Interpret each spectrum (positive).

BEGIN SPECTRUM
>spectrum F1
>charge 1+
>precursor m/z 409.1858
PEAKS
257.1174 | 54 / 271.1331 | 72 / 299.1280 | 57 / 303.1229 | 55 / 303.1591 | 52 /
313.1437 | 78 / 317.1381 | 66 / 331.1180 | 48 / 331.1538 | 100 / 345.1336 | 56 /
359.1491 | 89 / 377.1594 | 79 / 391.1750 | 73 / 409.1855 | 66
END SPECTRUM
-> C21H29O8+; most likely C21H28O8 as [M+H]+. No structure assigned. tR 15.7 min.
Peak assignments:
  257.1174: C16H17O3+
  271.1331: C17H19O3+
  299.1280: C18H19O4+
  303.1229: C17H19O5+
  303.1591: C18H23O4+
  313.1437: C19H21O4+ loss of C2H8O4
  317.1381: C18H21O5+ loss of C3H8O3
  331.1180: C18H19O6+ loss of C3H10O2
  331.1538: C19H23O5+ loss of C2H6O3
  345.1336: C19H21O6+ loss of C2H8O2
  359.1491: C20H23O6+ loss of CH6O2
  377.1594: C20H25O7+ loss of CH4O
  391.1750: C21H27O7+ loss of H2O
  409.1855: precursor

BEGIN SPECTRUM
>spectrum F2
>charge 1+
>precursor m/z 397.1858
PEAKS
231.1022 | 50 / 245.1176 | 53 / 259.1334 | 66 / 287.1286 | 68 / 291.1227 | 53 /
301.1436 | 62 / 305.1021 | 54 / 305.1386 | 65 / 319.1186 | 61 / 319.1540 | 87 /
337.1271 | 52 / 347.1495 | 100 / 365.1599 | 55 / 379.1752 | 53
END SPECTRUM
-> C20H29O8+; most likely C20H28O8 as [M+H]+. No structure assigned. tR 15.6 min.
Peak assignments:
  231.1022: C14H15O3+
  245.1176: C15H17O3+
  259.1334: C16H19O3+
  287.1286: C17H19O4+
  291.1227: C16H19O5+
  301.1436: C18H21O4+ loss of C2H8O4
  305.1386: C17H21O5+ loss of C3H8O3
  319.1186: C17H19O6+ loss of C3H10O2
  319.1540: C18H23O5+ loss of C2H6O3
  347.1495: C19H23O6+ loss of CH6O2
  365.1599: C19H25O7+ loss of CH4O
  379.1752: C20H27O7+ loss of H2O

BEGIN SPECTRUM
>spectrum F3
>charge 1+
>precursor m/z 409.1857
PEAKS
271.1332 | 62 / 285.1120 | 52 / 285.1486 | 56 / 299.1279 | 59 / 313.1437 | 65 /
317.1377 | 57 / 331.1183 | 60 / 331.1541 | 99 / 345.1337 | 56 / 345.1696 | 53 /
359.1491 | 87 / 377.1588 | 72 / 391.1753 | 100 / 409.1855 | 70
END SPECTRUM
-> C21H29O8+; most likely C21H28O8 as [M+H]+. No structure assigned. tR 15.3 min.
Peak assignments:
  271.1332: C17H19O3+
  285.1486: C18H21O3+
  299.1279: C18H19O4+
  313.1437: C19H21O4+ loss of C2H8O4
  317.1377: C18H21O5+ loss of C3H8O3
  331.1183: C18H19O6+ loss of C3H10O2
  331.1541: C19H23O5+ loss of C2H6O3
  345.1337: C19H21O6+ loss of C2H8O2
  345.1696: C20H25O5+ loss of CH2O2 + H2O
  359.1491: C20H23O6+ loss of CH6O2
  391.1753: C21H27O7+ loss of H2O
  409.1855: precursor

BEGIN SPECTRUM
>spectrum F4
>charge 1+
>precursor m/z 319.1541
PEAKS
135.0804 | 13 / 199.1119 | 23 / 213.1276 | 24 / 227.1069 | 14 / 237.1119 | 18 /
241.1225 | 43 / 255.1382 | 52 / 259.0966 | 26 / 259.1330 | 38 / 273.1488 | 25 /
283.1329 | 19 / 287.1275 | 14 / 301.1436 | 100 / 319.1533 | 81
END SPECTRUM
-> Composition C18H23O5+; not identified further. tR 15.2 min.
Peak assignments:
  135.0804: C9H11O+
  199.1119: C14H15O+
  213.1276: C15H17O+
  227.1069: C15H15O2+ loss of C3H8O3
  237.1119: C13H17O4+ loss of C5H6O
  241.1225: C16H17O2+ loss of C2H6O3
  255.1382: C17H19O2+ loss of CH2O2 + H2O
  259.0966: C15H15O4+ loss of C3H8O
  259.1330: C16H19O3+ loss of C2H4O2
  273.1488: C17H21O3+ loss of CH2O2
  283.1329: C18H19O3+ loss of 2 H2O
  287.1275: C17H19O4+ loss of CH4O
  301.1436: C18H21O4+ loss of H2O
  319.1533: precursor

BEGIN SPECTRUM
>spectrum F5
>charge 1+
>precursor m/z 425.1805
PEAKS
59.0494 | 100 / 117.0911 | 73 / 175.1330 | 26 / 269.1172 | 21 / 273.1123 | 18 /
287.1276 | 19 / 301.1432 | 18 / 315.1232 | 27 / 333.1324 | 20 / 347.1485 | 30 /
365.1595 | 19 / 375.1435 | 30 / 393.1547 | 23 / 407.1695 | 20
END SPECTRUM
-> C21H29O9+; most likely C21H28O9 as [M+H]+. No structure assigned. tR 15.5 min.
Peak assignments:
  59.0494: C3H7O+
  117.0911: C6H13O2+
  175.1330: C9H19O3+
  273.1123: C16H17O4+
  287.1276: C17H19O4+
  301.1432: C18H21O4+
  315.1232: C18H19O5+
  347.1485: C19H23O6+ loss of C2H6O3
  365.1595: C19H25O7+ loss of C2H4O2
  375.1435: C20H23O7+ loss of CH6O2
  393.1547: C20H25O8+ loss of CH4O
  407.1695: C21H27O8+ loss of H2O

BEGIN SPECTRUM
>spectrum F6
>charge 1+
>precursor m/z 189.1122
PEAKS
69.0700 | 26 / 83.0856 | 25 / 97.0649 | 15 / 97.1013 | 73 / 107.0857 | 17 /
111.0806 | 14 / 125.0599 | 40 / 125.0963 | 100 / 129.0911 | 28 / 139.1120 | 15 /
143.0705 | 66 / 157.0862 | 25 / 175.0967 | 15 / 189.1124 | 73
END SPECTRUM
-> Level 3: C9H16O4 | [M+H]+ | Azelaic acid or isomer | C(CCCCCC(=O)O)CC(=O)O. tR 15.4 min.
Peak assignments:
  69.0700: C5H9+
  83.0856: C6H11+
  97.1013: C7H13+ loss of C2H4O4
  107.0857: C8H11+ loss of CH6O4
  111.0806: C7H11O+ loss of C2H6O3
  125.0963: C8H13O+ loss of CH2O2 + H2O
  189.1124: precursor

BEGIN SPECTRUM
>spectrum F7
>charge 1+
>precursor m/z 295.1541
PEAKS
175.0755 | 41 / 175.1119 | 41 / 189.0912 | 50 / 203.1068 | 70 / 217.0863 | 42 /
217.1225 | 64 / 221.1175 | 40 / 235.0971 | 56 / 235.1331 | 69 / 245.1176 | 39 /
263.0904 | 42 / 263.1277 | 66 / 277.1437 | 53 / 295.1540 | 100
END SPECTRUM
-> C16H23O5+; most likely C16H22O5 as [M+H]+. No structure assigned. tR 15.6 min.
Peak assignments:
  175.0755: C11H11O2+
  175.1119: C12H15O+
  189.0912: C12H13O2+
  203.1068: C13H15O2+ loss of C3H8O3
  217.0863: C13H13O3+ loss of C3H10O2
  217.1225: C14H17O2+ loss of C2H6O3
  221.1175: C13H17O3+ loss of C3H6O2
  235.0971: C13H15O4+ loss of C3H8O
  235.1331: C14H19O3+ loss of C2H4O2
  245.1176: C15H17O3+ loss of CH6O2
  263.1277: C15H19O4+ loss of CH4O
  277.1437: C16H21O4+ loss of H2O
  295.1540: precursor

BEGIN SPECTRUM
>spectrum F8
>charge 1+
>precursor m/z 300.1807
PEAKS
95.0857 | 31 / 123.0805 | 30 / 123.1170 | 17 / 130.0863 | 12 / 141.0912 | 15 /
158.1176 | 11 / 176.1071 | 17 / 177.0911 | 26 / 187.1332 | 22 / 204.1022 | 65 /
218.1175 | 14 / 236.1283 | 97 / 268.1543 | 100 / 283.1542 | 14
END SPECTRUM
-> Composition C15H26NO5+; not identified further. tR 15.6 min.
Peak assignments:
  95.0857: C7H11+
  123.0805: C8H11O+
  123.1170: C9H15+
  130.0863: C6H12NO2+
  141.0912: C8H13O2+
  158.1176: C8H16NO2+
  187.1332: C10H19O3+
  204.1022: C12H14NO2+ loss of C3H12O3
  218.1175: C13H16NO2+ loss of C2H10O3
  236.1283: C13H18NO3+ loss of C2H8O2
  268.1543: C14H22NO4+ loss of CH4O
  283.1542: C15H23O5+ loss of NH3

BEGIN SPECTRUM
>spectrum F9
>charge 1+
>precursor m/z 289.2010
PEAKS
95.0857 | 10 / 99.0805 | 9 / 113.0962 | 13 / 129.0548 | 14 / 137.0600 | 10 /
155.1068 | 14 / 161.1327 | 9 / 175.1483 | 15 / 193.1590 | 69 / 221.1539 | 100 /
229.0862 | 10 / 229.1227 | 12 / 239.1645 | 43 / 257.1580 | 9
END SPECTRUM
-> C15H29O5+; most likely C15H28O5 as [M+H]+. No structure assigned. tR 15.6 min.
Peak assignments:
  95.0857: C7H11+
  99.0805: C6H11O+
  113.0962: C7H13O+
  129.0548: C6H9O3+
  137.0600: C8H9O2+
  155.1068: C9H15O2+
  161.1327: C12H17+
  175.1483: C13H19+
  193.1590: C13H21O+ loss of C2H8O4
  221.1539: C14H21O2+ loss of CH8O3
  239.1645: C14H23O3+ loss of CH6O2

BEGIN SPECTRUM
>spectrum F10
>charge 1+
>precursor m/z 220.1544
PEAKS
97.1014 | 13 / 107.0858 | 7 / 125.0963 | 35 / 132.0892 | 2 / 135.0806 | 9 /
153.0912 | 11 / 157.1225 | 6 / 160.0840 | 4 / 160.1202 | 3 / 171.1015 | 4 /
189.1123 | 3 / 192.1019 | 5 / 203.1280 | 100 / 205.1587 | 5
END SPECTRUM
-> C10H22NO4+; most likely C10H18O4 as [M+NH4]+. No structure assigned. tR 15.5 min.
Candidates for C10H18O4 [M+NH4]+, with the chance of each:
  COC(=O)CCCCCCCC(=O)O, p=23%
  Sebacic acid, O=C(O)CCCCCCCCC(=O)O, p=21%
  something else, p=56%
Peak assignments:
  97.1014: C7H13+
  107.0858: C8H11+
  125.0963: C8H13O+ loss of C2H9NO3
  135.0806: C9H11O+ loss of CH11NO3
  153.0912: C9H13O2+ loss of CH9NO2
  157.1225: C9H17O2+ loss of CH5NO2
  203.1280: C10H19O4+ loss of NH3

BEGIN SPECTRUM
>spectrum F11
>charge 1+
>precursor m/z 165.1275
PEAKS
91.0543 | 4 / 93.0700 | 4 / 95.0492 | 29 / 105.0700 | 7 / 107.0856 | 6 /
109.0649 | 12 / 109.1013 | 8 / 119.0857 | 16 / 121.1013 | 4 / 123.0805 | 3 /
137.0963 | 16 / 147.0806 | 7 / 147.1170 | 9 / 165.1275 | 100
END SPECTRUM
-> Composition C11H17O+; not identified further. tR 15.5 min.
Peak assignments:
  91.0543: C7H7+ loss of C4H10O
  93.0700: C7H9+ loss of C4H8O
  95.0492: C6H7O+ loss of C5H10
  105.0700: C8H9+ loss of C3H8O
  107.0856: C8H11+ loss of C3H6O
  109.0649: C7H9O+ loss of C4H8
  109.1013: C8H13+ loss of C3H4O
  119.0857: C9H11+ loss of C2H6O
  121.1013: C9H13+ loss of C2H4O
  123.0805: C8H11O+ loss of C3H6
  137.0963: C9H13O+ loss of C2H4
  147.1170: C11H15+ loss of H2O
  165.1275: precursor

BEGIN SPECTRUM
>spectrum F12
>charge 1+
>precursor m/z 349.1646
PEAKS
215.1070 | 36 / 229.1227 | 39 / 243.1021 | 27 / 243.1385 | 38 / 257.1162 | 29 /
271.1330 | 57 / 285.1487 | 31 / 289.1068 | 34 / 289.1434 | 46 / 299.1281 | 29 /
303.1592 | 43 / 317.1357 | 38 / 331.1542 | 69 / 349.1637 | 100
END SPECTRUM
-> Composition C19H25O6+; not identified further. tR 15.5 min.
Peak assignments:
  215.1070: C14H15O2+
  229.1227: C15H17O2+
  243.1021: C15H15O3+
  243.1385: C16H19O2+
  271.1330: C17H19O3+ loss of C2H6O3
  285.1487: C18H21O3+ loss of CH2O2 + H2O
  289.1068: C16H17O5+ loss of C3H8O
  289.1434: C17H21O4+ loss of C2H4O2
  299.1281: C18H19O4+ loss of CH6O2
  303.1592: C18H23O4+ loss of CH2O2
  331.1542: C19H23O5+ loss of H2O
  349.1637: precursor

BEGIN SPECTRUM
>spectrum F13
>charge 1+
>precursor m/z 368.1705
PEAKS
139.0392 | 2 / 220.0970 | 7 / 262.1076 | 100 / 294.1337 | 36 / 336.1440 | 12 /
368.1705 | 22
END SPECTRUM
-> Composition C18H26NO7+; not identified further. tR 15.4 min.
Peak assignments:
  220.0970: C12H14NO3+
  262.1076: C14H16NO4+
  294.1337: C15H20NO5+ loss of C3H6O2
  336.1440: C17H22NO6+ loss of CH4O
  368.1705: precursor

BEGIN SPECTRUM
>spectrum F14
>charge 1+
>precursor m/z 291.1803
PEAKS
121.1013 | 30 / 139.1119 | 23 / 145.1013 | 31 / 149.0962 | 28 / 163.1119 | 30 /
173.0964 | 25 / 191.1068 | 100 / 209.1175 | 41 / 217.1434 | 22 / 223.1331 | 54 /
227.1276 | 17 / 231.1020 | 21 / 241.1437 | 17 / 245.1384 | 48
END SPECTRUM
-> C14H27O6+; most likely C14H26O6 as [M+H]+. No structure assigned. tR 15.3 min.
Peak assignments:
  121.1013: C9H13+
  139.1119: C9H15O+
  145.1013: C11H13+
  149.0962: C10H13O+
  163.1119: C11H15O+
  173.0964: C12H13O+
  191.1068: C12H15O2+
  209.1175: C12H17O3+ loss of C2H10O3
  217.1434: C11H21O4+ loss of C3H6O2
  223.1331: C13H19O3+ loss of CH8O3
  227.1276: C12H19O4+ loss of C2H8O2
  241.1437: C13H21O4+ loss of CH6O2
  245.1384: C12H21O5+ loss of C2H6O

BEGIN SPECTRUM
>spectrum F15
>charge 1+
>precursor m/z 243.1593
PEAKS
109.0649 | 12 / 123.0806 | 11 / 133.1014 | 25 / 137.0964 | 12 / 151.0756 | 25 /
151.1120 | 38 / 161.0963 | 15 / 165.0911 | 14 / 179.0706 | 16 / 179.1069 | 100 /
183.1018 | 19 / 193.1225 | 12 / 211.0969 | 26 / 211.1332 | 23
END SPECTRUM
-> C13H23O4+; most likely C13H22O4 as [M+H]+. No structure assigned. tR 15.3 min.
Candidates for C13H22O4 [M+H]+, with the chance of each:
  dimethyl undec-3-enedioate, COC(=O)CC=CCCCCCCC(=O)OC, p=26%
  dimethyl 5-methylidenedecanedioate, C=C(CCCCC(=O)OC)CCCC(=O)OC, p=5%
  something else, p=69%
Peak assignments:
  109.0649: C7H9O+
  123.0806: C8H11O+
  133.1014: C10H13+
  137.0964: C9H13O+
  151.1120: C10H15O+ loss of C3H8O3
  161.0963: C11H13O+ loss of C2H10O3
  165.0911: C10H13O2+ loss of C3H10O2
  179.1069: C11H15O2+ loss of C2H8O2
  183.1018: C10H15O3+ loss of C3H8O
  193.1225: C12H17O2+ loss of CH6O2
  211.1332: C12H19O3+ loss of CH4O

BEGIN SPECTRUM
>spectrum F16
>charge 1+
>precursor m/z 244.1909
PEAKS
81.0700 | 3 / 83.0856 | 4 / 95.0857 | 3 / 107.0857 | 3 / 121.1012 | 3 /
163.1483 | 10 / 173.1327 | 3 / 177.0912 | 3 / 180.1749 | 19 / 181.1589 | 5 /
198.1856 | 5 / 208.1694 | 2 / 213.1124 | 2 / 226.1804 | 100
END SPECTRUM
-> C13H26NO3+; most likely C13H25NO3 as [M+H]+. No structure assigned. Class: Fatty Acyls. tR 15.6 min.
Candidates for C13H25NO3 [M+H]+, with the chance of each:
  13-amino-13-oxotridecanoic acid, NC(=O)CCCCCCCCCCCC(=O)O (in silico), p=21%
  something else, p=79%
Peak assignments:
  163.1483: C12H19+ loss of CH7NO3
  180.1749: C12H22N+ loss of CH2O2 + H2O
  181.1589: C12H21O+ loss of CH5NO2
  198.1856: C12H24NO+ loss of CH2O2
  226.1804: C13H24NO2+ loss of H2O

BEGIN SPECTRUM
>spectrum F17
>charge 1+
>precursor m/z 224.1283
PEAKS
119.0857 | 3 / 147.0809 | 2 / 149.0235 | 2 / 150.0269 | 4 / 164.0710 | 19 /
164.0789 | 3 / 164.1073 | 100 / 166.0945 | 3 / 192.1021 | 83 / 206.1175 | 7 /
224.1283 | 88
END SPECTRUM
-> Composition C12H18NO3+; not identified further. tR 15.5 min.
Peak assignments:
  164.0710: C9H10NO2+ loss of C3H8O
  164.1073: C10H14NO+ loss of C2H4O2
  192.1021: C11H14NO2+ loss of CH4O
  206.1175: C12H16NO2+ loss of H2O
  224.1283: precursor

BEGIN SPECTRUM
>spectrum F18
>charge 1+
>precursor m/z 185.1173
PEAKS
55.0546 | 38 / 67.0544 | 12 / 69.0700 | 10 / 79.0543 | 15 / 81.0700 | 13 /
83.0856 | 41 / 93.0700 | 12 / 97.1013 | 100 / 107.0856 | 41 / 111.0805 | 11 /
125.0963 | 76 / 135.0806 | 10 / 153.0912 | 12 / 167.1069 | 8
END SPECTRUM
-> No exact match. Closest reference: Azelaic acid, O=C(O)CCCCCCCC(=O)O ([M+H-H2O]+ 171.1016), shifted by +14.0157 (+CH2). (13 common, 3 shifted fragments) Ion formula C10H17O3+. The link is tentative. tR 15.4 min.
Peak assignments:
  55.0546: C4H7+
  67.0544: C5H7+
  69.0700: C5H9+
  79.0543: C6H7+
  81.0700: C6H9+
  83.0856: C6H11+
  93.0700: C7H9+ loss of C3H8O3
  97.1013: C7H13+ loss of C3H4O3
  107.0856: C8H11+ loss of C2H6O3
  111.0805: C7H11O+ loss of C3H6O2
  125.0963: C8H13O+ loss of C2H4O2
  135.0806: C9H11O+ loss of CH6O2

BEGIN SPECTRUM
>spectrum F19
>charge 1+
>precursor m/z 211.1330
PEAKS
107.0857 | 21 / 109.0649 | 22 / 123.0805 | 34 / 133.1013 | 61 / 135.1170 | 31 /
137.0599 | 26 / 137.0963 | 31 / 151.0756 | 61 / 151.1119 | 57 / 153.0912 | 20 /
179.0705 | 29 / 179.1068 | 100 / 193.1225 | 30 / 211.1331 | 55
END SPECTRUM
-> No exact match. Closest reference: Methyl jasmonate, CCC=CCC1C(=O)CCC1CC(=O)OC ([M+H]+ 225.1485), shifted by -14.0157 (-CH2). (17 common, 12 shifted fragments) That gives C12H18O3 ([M+H]+). The formula is firmer than the structure. Co-elutes with F15, which gives this ion as a fragment: possibly formed in the source. tR 15.3 min.
Peak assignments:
  107.0857: C8H11+
  109.0649: C7H9O+
  123.0805: C8H11O+ loss of C4H8O2
  133.1013: C10H13+ loss of C2H6O3
  135.1170: C10H15+ loss of C2H4O3
  137.0599: C8H9O2+ loss of C4H10O
  137.0963: C9H13O+ loss of C3H6O2
  151.0756: C9H11O2+ loss of C3H8O
  151.1119: C10H15O+ loss of C2H4O2
  179.1068: C11H15O2+ loss of CH4O
  193.1225: C12H17O2+ loss of H2O
  211.1331: precursor

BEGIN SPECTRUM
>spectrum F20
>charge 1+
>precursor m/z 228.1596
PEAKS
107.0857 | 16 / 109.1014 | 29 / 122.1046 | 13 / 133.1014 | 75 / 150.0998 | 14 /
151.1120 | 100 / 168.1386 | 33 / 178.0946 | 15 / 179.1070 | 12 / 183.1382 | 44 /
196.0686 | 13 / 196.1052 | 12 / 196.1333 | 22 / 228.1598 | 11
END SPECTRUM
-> Composition C12H22NO3+; not identified further. tR 15.5 min.
Peak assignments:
  107.0857: C8H11+
  109.1014: C8H13+
  133.1014: C10H13+ loss of C2H9NO3
  151.1120: C10H15O+ loss of C2H7NO2
  168.1386: C10H18NO+ loss of C2H4O2
  179.1070: C11H15O2+ loss of CH7NO
  183.1382: C11H19O2+ loss of CH3NO
  196.1333: C11H18NO2+ loss of CH4O
  228.1598: precursor

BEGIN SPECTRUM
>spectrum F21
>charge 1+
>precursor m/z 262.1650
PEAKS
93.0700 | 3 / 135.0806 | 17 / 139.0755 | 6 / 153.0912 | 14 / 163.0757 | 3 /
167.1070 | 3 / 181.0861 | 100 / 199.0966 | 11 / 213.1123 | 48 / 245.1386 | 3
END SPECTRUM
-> Composition C12H24NO5+; not identified further. tR 15.3 min.
Peak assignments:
  135.0806: C9H11O+
  139.0755: C8H11O2+
  153.0912: C9H13O2+
  181.0861: C10H13O3+ loss of C2H11NO2
  199.0966: C10H15O4+ loss of C2H9NO
  213.1123: C11H17O4+ loss of CH7NO

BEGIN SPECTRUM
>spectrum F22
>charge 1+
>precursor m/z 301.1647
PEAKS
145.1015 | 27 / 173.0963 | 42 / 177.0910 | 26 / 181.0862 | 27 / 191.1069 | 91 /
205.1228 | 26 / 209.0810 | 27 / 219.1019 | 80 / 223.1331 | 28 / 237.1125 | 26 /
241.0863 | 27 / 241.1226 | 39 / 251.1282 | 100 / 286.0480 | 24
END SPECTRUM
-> C15H25O6+; most likely C15H24O6 as [M+H]+. No structure assigned. tR 15.5 min.
Peak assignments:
  145.1015: C11H13+
  173.0963: C12H13O+
  181.0862: C10H13O3+
  191.1069: C12H15O2+
  205.1228: C13H17O2+ loss of C2H8O4
  219.1019: C13H15O3+ loss of C2H10O3
  223.1331: C13H19O3+ loss of C2H6O3
  237.1125: C13H17O4+ loss of C2H8O2
  251.1282: C14H19O4+ loss of CH6O2

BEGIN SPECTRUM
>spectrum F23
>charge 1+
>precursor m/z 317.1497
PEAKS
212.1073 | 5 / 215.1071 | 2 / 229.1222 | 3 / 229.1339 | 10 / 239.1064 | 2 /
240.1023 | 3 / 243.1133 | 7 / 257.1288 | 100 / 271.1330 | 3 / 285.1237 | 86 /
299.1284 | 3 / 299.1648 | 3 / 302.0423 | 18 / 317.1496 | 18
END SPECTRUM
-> C17H21N2O4+; most likely C17H20N2O4 as [M+H]+. No structure assigned. tR 15.3 min.
Candidates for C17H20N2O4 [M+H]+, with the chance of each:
  C=CC1=C(C)C(=CC2=C(C)C(CCC(=O)OC)C(=O)N2)NC1=O (in silico), p=14%
  CCC1=C(C=C2NC(=O)C(C=CC(=O)OC)=C2C)NC(=O)C1C (in silico), p=4%
  something else, p=82%
Peak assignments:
  212.1073: C14H14NO+
  229.1339: C14H17N2O+ loss of C3H4O3
  243.1133: C14H15N2O2+ loss of C3H6O2
  257.1288: C15H17N2O2+ loss of C2H4O2
  285.1237: C16H17N2O3+ loss of CH4O
  317.1496: precursor

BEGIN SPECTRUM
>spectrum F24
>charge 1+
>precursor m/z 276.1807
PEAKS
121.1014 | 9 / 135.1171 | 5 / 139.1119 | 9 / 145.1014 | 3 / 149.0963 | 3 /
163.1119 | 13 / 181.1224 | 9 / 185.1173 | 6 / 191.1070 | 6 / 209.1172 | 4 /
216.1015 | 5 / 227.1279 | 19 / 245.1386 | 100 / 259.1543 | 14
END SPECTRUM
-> Composition C13H26NO5+; not identified further. tR 15.5 min.
Peak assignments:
  121.1014: C9H13+
  135.1171: C10H15+
  139.1119: C9H15O+
  163.1119: C11H15O+
  181.1224: C11H17O2+ loss of C2H9NO3
  185.1173: C10H17O3+ loss of C3H9NO2
  191.1070: C12H15O2+ loss of CH11NO3
  227.1279: C12H19O4+ loss of CH7NO
  245.1386: C12H21O5+ loss of CH5N
  259.1543: C13H23O5+ loss of NH3

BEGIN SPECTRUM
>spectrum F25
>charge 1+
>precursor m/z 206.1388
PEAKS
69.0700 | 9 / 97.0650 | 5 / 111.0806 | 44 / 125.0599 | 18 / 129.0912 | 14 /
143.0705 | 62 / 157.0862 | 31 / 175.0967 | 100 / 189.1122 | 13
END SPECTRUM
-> C9H20NO4+; most likely C9H16O4 as [M+NH4]+. No structure assigned. tR 15.5 min.
Candidates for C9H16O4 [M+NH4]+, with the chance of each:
  Dimethyl pimelate, COC(=O)CCCCCC(=O)OC, p=7%
  Azelaic acid, O=C(O)CCCCCCCC(=O)O, p=4%
  dimethyl 2-butylpropanedioate, CCCCC(C(=O)OC)C(=O)OC, p=3%
  something else, p=86%
Peak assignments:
  69.0700: C5H9+
  97.0650: C6H9O+
  111.0806: C7H11O+ loss of C2H9NO3
  125.0599: C7H9O2+ loss of C2H11NO2
  129.0912: C7H13O2+ loss of C2H7NO2
  143.0705: C7H11O3+ loss of C2H9NO
  157.0862: C8H13O3+ loss of CH7NO
  175.0967: C8H15O4+ loss of CH5N
  189.1122: C9H17O4+ loss of NH3

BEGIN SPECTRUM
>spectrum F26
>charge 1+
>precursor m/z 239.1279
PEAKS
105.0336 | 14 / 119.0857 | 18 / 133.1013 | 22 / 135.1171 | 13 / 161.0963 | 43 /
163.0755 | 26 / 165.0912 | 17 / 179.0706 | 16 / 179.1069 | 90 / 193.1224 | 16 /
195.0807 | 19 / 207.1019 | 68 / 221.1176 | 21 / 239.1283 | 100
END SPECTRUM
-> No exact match. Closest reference: Methyl jasmonate, CCC=CCC1C(=O)CCC1CC(=O)OC ([M+H]+ 225.1485), shifted by +13.9793 (+O -H2). (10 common, 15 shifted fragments) That gives C13H18O4 ([M+H]+). Treat the relationship as a lead only. tR 15.6 min.
Peak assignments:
  105.0336: C7H5O+
  119.0857: C9H11+
  133.1013: C10H13+
  161.0963: C11H13O+ loss of C2H6O3
  163.0755: C10H11O2+ loss of C3H8O2
  165.0912: C10H13O2+ loss of C3H6O2
  179.0706: C10H11O3+ loss of C3H8O
  179.1069: C11H15O2+ loss of C2H4O2
  193.1224: C12H17O2+ loss of CH2O2
  207.1019: C12H15O3+ loss of CH4O
  221.1176: C13H17O3+ loss of H2O
  239.1283: precursor

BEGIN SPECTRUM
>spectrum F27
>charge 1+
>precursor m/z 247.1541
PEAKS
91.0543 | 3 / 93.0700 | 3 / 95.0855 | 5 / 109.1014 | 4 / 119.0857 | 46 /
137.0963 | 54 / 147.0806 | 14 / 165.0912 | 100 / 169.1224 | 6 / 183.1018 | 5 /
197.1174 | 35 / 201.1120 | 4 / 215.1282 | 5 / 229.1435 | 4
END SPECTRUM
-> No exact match. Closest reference: Hydroxysebacic acid, O=C(O)CCCCCCC(O)CC(=O)O ([M+H]+ 219.1227), shifted by +28.0313 (+C2H4). (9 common, 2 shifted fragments) Formula C12H22O5, [M+H]+. Treat the relationship as a lead only. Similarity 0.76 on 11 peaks. tR 15.4 min.
Peak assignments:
  91.0543: C7H7+
  93.0700: C7H9+
  95.0855: C7H11+
  109.1014: C8H13+
  119.0857: C9H11+
  137.0963: C9H13O+
  147.0806: C10H11O+
  165.0912: C10H13O2+ loss of C2H10O3
  183.1018: C10H15O3+ loss of C2H8O2
  201.1120: C10H17O4+ loss of C2H6O
  229.1435: C12H21O4+ loss of H2O

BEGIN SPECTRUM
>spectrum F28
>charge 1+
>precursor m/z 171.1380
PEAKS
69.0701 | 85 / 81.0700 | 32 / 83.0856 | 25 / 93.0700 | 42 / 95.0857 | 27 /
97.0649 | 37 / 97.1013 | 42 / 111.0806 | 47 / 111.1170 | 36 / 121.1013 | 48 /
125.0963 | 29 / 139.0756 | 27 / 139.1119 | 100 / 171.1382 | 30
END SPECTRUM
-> Composition C10H19O2+; not identified further. tR 15.5 min.
Peak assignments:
  69.0701: C5H9+
  81.0700: C6H9+ loss of C4H10O2
  83.0856: C6H11+ loss of C4H8O2
  93.0700: C7H9+ loss of C3H10O2
  95.0857: C7H11+ loss of C3H8O2
  97.0649: C6H9O+ loss of C4H10O
  97.1013: C7H13+ loss of C3H6O2
  111.0806: C7H11O+ loss of C3H8O
  111.1170: C8H15+ loss of C2H4O2
  121.1013: C9H13+ loss of CH6O2
  125.0963: C8H13O+ loss of C2H6O
  139.1119: C9H15O+ loss of CH4O
  171.1382: precursor

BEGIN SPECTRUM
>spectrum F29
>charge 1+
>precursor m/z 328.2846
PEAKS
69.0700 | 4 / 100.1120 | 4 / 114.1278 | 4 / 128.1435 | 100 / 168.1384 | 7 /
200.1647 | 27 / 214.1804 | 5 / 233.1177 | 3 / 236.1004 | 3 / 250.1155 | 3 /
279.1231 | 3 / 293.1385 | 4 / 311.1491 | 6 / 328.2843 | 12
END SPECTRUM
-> Composition C19H38NO3+; not identified further. tR 15.5 min.
Peak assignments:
  128.1435: C8H18N+
  168.1384: C10H18NO+
  200.1647: C11H22NO2+
  214.1804: C12H24NO2+
  328.2843: precursor

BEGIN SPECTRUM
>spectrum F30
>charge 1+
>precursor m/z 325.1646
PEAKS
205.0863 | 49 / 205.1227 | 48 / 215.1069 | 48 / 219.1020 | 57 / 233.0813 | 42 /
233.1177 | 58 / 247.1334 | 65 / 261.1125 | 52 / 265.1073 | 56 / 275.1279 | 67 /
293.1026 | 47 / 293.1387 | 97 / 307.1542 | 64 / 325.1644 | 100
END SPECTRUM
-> C17H25O6+; most likely C17H24O6 as [M+H]+. No structure assigned. tR 15.3 min.
Peak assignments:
  205.0863: C12H13O3+
  205.1227: C13H17O2+
  215.1069: C14H15O2+
  219.1020: C13H15O3+
  233.1177: C14H17O3+ loss of C3H8O3
  247.1334: C15H19O3+ loss of C2H6O3
  261.1125: C15H17O4+ loss of C2H8O2
  265.1073: C14H17O5+ loss of C3H8O
  275.1279: C16H19O4+ loss of CH6O2
  293.1387: C16H21O5+ loss of CH4O
  307.1542: C17H23O5+ loss of H2O
  325.1644: precursor

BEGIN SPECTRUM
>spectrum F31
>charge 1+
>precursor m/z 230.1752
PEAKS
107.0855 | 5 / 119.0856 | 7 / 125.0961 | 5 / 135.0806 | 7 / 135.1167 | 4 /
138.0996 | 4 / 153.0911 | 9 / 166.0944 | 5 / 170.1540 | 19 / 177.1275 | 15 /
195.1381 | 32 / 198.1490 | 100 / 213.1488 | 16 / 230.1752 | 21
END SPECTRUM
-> Composition C12H24NO3+; not identified further. tR 15.5 min.
Peak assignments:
  107.0855: C8H11+
  119.0856: C9H11+
  125.0961: C8H13O+
  135.0806: C9H11O+ loss of C3H13NO2
  135.1167: C10H15+ loss of C2H9NO3
  153.0911: C9H13O2+ loss of C3H11NO
  170.1540: C10H20NO+ loss of C2H4O2
  177.1275: C12H17O+ loss of 2 H2O + NH3
  195.1381: C12H19O2+ loss of H2O + NH3
  198.1490: C11H20NO2+ loss of CH4O
  213.1488: C12H21O3+ loss of NH3
  230.1752: precursor

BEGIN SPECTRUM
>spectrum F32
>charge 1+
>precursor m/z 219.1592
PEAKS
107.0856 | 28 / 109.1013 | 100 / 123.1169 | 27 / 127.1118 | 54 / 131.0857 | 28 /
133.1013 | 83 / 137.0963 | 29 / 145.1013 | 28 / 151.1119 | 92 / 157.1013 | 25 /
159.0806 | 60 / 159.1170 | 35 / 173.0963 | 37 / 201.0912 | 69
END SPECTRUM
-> C11H23O4+; most likely C11H22O4 as [M+H]+. No structure assigned. tR 15.3 min.
Peak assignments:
  107.0856: C8H11+
  109.1013: C8H13+
  123.1169: C9H15+ loss of C2H8O4
  127.1118: C8H15O+ loss of C3H8O3
  131.0857: C10H11+ loss of CH12O4
  133.1013: C10H13+ loss of CH10O4
  137.0963: C9H13O+ loss of C2H10O3
  151.1119: C10H15O+ loss of CH8O3

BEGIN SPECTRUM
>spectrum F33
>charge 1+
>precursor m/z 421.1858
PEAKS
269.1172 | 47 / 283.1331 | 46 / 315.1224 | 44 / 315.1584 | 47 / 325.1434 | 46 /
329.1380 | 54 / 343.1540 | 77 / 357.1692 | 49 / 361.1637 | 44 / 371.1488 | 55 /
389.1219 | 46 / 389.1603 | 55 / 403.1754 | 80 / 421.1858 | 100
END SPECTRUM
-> C22H29O8+; most likely C22H28O8 as [M+H]+. No structure assigned. tR 15.3 min.
Candidates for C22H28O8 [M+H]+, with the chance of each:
  COC1=C(OC)C(=O)C2(C)C(C1)CC1OC(=O)CC3C(CO)=C(OC)C(=O)C2C13C, p=15%
  something else, p=85%
Peak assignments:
  269.1172: C17H17O3+
  283.1331: C18H19O3+
  315.1224: C18H19O5+
  325.1434: C20H21O4+ loss of C2H8O4
  329.1380: C19H21O5+ loss of C3H8O3
  343.1540: C20H23O5+ loss of C2H6O3
  357.1692: C21H25O5+ loss of CH2O2 + H2O
  371.1488: C21H23O6+ loss of CH6O2
  389.1603: C21H25O7+ loss of CH4O
  403.1754: C22H27O7+ loss of H2O
  421.1858: precursor

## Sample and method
Source given for the study: environmental samples
Method: laboratory 24
Extract: PPL solid-phase extraction
Material: algae extract 45% in marine DOM
Project: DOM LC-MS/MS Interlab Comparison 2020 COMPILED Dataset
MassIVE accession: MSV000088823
